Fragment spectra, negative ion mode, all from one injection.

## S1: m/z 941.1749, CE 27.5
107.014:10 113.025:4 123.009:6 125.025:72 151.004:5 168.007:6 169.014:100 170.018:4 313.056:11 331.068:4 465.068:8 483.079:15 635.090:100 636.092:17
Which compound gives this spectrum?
Unassigned.

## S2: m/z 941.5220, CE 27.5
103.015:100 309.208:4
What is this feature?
No confident match or formula.

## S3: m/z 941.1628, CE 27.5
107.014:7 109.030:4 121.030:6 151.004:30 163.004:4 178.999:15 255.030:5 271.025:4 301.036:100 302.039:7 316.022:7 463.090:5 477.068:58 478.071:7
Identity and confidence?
Not annotated.

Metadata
Organism listed for the study: Persicaria chinensis
Mass spectrometer: Q Exactive
Title: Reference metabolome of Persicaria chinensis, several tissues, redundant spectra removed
